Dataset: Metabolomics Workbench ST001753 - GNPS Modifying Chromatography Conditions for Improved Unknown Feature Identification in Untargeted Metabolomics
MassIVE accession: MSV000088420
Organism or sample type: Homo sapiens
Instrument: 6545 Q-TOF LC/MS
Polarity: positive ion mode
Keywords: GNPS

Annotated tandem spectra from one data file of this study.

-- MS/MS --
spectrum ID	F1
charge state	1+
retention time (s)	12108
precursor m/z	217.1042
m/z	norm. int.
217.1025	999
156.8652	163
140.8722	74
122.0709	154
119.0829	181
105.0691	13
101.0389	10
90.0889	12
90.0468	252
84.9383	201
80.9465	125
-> Unknown.

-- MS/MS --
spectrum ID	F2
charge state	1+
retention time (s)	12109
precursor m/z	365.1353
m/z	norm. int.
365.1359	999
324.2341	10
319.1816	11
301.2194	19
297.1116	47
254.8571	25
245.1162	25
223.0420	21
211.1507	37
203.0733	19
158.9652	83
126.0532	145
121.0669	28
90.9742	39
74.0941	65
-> No confident match or formula.

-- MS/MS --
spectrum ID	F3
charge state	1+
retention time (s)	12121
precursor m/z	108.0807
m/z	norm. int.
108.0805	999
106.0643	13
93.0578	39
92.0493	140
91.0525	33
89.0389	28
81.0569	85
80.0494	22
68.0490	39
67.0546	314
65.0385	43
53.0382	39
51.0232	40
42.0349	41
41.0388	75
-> Tentative: 2,6-Dimethylpyridine (C7H9N, [M+H]+), Cc1cccc(C)n1, or a close isomer.
Peaks: 108.0805 precursor; 93.0578 C6H7N+•; 92.0493 C6H6N+ (CH4 lost); 80.0494 C5H6N+ (C2H4 lost); 67.0546 C5H7+ (C2H3N lost); 65.0385 C5H5+ (C2H5N lost); 41.0388 C3H5+ (C4H5N lost)

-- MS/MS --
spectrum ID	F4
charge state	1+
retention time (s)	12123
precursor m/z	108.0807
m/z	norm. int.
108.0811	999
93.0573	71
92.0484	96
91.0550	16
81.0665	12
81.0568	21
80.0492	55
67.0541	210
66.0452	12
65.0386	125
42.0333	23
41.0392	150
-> Level 2: 2,6-Dimethylpyridine | C7H9N | [M+H]+ | Cc1cccc(C)n1.
Peaks: 108.0811 precursor; 93.0573 C6H7N+•; 92.0484 C6H6N+ (CH4 lost); 80.0492 C5H6N+ (C2H4 lost); 67.0541 C5H7+ (C2H3N lost); 65.0386 C5H5+ (C2H5N lost); 42.0333 C2H4N+ (C5H6 lost); 41.0392 C3H5+ (C4H5N lost)

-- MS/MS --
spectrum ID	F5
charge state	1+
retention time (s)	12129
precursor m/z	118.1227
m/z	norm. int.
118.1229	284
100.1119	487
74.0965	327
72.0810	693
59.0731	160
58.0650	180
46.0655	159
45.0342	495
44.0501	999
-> Putatively N,N-Diethylethanolamine (C6H15NO, [M+H]+): CCN(CC)CCO.
Peaks: 118.1229 precursor; 100.1119 C6H14N+ (H2O lost); 74.0965 C4H12N+ (C2H4O lost); 72.0810 C4H10N+ (C2H6O lost); 58.0650 C3H8N+ (C3H8O lost); 46.0655 C2H8N+ (C4H8O lost); 45.0342 C2H5O+ (C4H11N lost); 44.0501 C2H6N+ (C4H10O lost)

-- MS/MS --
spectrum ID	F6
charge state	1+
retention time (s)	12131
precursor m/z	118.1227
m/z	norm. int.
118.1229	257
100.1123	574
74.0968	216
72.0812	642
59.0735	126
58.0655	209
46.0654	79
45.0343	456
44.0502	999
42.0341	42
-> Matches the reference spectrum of N,N-Diethylethanolamine. Formula C6H15NO, ion [M+H]+, structure CCN(CC)CCO.
Peaks: 118.1229 precursor; 100.1123 C6H14N+ (H2O lost); 74.0968 C4H12N+ (C2H4O lost); 72.0812 C4H10N+ (C2H6O lost); 58.0655 C3H8N+ (C3H8O lost); 46.0654 C2H8N+ (C4H8O lost); 45.0343 C2H5O+ (C4H11N lost); 44.0502 C2H6N+ (C4H10O lost)

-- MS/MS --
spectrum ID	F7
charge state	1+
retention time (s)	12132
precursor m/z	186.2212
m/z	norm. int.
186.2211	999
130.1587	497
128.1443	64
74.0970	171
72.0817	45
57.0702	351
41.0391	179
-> The ion is C12H28N+. Likely class: Organonitrogen compounds. Estimated probability 1.00.
Peaks: 186.2211 precursor; 130.1587 C8H20N+ (C4H8 lost); 74.0970 C4H12N+ (C8H16 lost); 57.0702 C4H9+ (C8H19N lost); 41.0391 C3H5+ (C9H23N lost)

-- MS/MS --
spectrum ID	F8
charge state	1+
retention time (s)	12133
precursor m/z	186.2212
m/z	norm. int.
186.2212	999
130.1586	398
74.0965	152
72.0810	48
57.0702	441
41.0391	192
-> The ion is C12H28N+. Likely class: Organonitrogen compounds. Estimated probability 1.00.
Peaks: 186.2212 precursor; 130.1586 C8H20N+ (C4H8 lost); 74.0965 C4H12N+ (C8H16 lost); 72.0810 C4H10N+ (C8H18 lost); 57.0702 C4H9+ (C8H19N lost); 41.0391 C3H5+ (C9H23N lost)

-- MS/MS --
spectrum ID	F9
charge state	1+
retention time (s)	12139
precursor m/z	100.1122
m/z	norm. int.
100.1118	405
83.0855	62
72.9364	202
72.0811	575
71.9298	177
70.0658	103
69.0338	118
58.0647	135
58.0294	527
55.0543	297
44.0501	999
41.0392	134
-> C6H14N+; most likely C6H13N as [M+H]+. No structure assigned. Estimated probability 0.97.
Ranked candidates for C6H13N [M+H]+: CC1CCCCN1: 0.13; Cyclohexylamine, NC1CCCCC1: 0.06; 2,5-dimethylpyrrolidine, CC1CCC(C)N1: 0.03; something else: 0.78
Peaks: 100.1118 precursor; 83.0855 C6H11+ (NH3 lost); 72.0811 C4H10N+ (C2H4 lost); 70.0658 C4H8N+ (C2H6 lost); 58.0647 C3H8N+ (C3H6 lost); 55.0543 C4H7+ (C2H7N lost); 44.0501 C2H6N+ (C4H8 lost); 41.0392 C3H5+ (C3H9N lost)

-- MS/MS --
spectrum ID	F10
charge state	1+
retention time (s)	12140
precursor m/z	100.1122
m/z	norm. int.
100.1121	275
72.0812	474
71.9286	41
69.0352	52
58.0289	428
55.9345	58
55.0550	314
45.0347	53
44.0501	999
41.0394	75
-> C6H14N+; most likely C6H13N as [M+H]+. No structure assigned. Estimated probability 0.97.
Ranked candidates for C6H13N [M+H]+: CC1CCCCN1: 0.13; Cyclohexylamine, NC1CCCCC1: 0.06; 2,5-dimethylpyrrolidine, CC1CCC(C)N1: 0.03; something else: 0.78
Peaks: 100.1121 precursor; 72.0812 C4H10N+ (C2H4 lost); 55.0550 C4H7+ (C2H7N lost); 44.0501 C2H6N+ (C4H8 lost); 41.0394 C3H5+ (C3H9N lost)

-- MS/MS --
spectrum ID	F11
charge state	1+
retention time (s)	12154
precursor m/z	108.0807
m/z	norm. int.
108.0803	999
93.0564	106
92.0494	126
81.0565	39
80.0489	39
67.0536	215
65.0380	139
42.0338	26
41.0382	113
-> Level 2: 2,6-Dimethylpyridine | C7H9N | [M+H]+ | Cc1cccc(C)n1 Stereochemistry is not determined.
Peaks: 108.0803 precursor; 93.0564 C6H7N+•; 92.0494 C6H6N+ (CH4 lost); 80.0489 C5H6N+ (C2H4 lost); 67.0536 C5H7+ (C2H3N lost); 65.0380 C5H5+ (C2H5N lost); 42.0338 C2H4N+ (C5H6 lost); 41.0382 C3H5+ (C4H5N lost)

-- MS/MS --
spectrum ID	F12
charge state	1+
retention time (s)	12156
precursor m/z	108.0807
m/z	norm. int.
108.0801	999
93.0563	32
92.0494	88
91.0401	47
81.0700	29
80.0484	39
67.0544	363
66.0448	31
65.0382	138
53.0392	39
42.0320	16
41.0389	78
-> Formula C7H9N, ion [M+H]+. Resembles 2,6-Dimethylpyridine (Cc1cccc(C)n1) but not peak for peak; possibly an isomer.
Peaks: 108.0801 precursor; 92.0494 C6H6N+ (CH4 lost); 80.0484 C5H6N+ (C2H4 lost); 67.0544 C5H7+ (C2H3N lost); 65.0382 C5H5+ (C2H5N lost); 41.0389 C3H5+ (C4H5N lost)

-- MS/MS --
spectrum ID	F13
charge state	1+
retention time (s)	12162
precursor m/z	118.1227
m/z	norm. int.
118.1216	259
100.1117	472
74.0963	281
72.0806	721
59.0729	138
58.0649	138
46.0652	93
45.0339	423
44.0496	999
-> Putatively N,N-Diethylethanolamine (C6H15NO, [M+H]+): CCN(CC)CCO Regioisomers cannot be ruled out by MS2.
Peaks: 118.1216 precursor; 100.1117 C6H14N+ (H2O lost); 74.0963 C4H12N+ (C2H4O lost); 72.0806 C4H10N+ (C2H6O lost); 58.0649 C3H8N+ (C3H8O lost); 46.0652 C2H8N+ (C4H8O lost); 45.0339 C2H5O+ (C4H11N lost); 44.0496 C2H6N+ (C4H10O lost)

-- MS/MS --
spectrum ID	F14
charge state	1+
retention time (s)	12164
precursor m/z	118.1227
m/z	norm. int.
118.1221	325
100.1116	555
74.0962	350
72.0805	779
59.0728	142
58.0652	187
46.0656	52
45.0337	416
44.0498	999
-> [M+H]+ of N,N-Diethylethanolamine (C6H15NO); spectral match. CCN(CC)CCO.
Peaks: 118.1221 precursor; 100.1116 C6H14N+ (H2O lost); 74.0962 C4H12N+ (C2H4O lost); 72.0805 C4H10N+ (C2H6O lost); 58.0652 C3H8N+ (C3H8O lost); 46.0656 C2H8N+ (C4H8O lost); 45.0337 C2H5O+ (C4H11N lost); 44.0498 C2H6N+ (C4H10O lost)

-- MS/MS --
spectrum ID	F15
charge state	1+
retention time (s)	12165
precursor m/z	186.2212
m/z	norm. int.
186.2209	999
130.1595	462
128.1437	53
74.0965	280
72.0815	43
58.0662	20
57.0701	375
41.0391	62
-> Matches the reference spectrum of Tributylamine. Formula C12H27N, ion [M+H]+, structure CCCCN(CCCC)CCCC.
Peaks: 186.2209 precursor; 130.1595 C8H20N+ (C4H8 lost); 128.1437 C8H18N+ (C4H10 lost); 74.0965 C4H12N+ (C8H16 lost); 72.0815 C4H10N+ (C8H18 lost); 57.0701 C4H9+ (C8H19N lost)

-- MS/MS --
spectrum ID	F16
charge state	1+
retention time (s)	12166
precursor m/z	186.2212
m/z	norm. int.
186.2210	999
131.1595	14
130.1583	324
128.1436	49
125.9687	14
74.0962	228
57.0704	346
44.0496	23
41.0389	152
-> The ion is C12H28N+. Likely class: Organonitrogen compounds. Estimated probability 1.00.
Peaks: 186.2210 precursor; 130.1583 C8H20N+ (C4H8 lost); 128.1436 C8H18N+ (C4H10 lost); 74.0962 C4H12N+ (C8H16 lost); 57.0704 C4H9+ (C8H19N lost); 44.0496 C2H6N+ (C10H22 lost); 41.0389 C3H5+ (C9H23N lost)

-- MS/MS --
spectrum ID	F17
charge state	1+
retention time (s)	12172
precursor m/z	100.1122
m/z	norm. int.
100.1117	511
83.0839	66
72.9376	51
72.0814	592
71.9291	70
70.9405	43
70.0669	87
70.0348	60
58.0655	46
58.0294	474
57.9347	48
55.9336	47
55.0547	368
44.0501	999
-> C6H14N+; most likely C6H13N as [M+H]+. No structure assigned. Estimated probability 0.96.
Ranked candidates for C6H13N [M+H]+: CC1CCCCN1: 0.13; Cyclohexylamine, NC1CCCCC1: 0.06; 2,5-dimethylpyrrolidine, CC1CCC(C)N1: 0.03; something else: 0.78
Peaks: 100.1117 precursor; 72.0814 C4H10N+ (C2H4 lost); 58.0655 C3H8N+ (C3H6 lost); 55.0547 C4H7+ (C2H7N lost); 44.0501 C2H6N+ (C4H8 lost)

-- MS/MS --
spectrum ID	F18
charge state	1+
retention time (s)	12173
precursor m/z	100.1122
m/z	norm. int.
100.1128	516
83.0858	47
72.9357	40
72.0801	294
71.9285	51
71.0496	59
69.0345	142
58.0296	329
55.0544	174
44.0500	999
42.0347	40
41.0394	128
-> C6H14N+; most likely C6H13N as [M+H]+. No structure assigned. Estimated probability 0.97.
Ranked candidates for C6H13N [M+H]+: CC1CCCCN1: 0.13; Cyclohexylamine, NC1CCCCC1: 0.06; 2,5-dimethylpyrrolidine, CC1CCC(C)N1: 0.03; something else: 0.78
Peaks: 100.1128 precursor; 83.0858 C6H11+ (NH3 lost); 72.0801 C4H10N+ (C2H4 lost); 55.0544 C4H7+ (C2H7N lost); 44.0500 C2H6N+ (C4H8 lost); 41.0394 C3H5+ (C3H9N lost)

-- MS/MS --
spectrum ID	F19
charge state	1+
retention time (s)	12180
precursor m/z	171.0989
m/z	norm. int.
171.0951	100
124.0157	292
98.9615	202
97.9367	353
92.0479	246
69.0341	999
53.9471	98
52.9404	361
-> No confident match or formula.

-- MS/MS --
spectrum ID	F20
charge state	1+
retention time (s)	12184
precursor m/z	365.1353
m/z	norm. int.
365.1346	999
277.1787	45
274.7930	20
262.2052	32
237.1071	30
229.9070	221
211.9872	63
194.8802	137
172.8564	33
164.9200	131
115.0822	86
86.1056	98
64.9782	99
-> Not annotated.
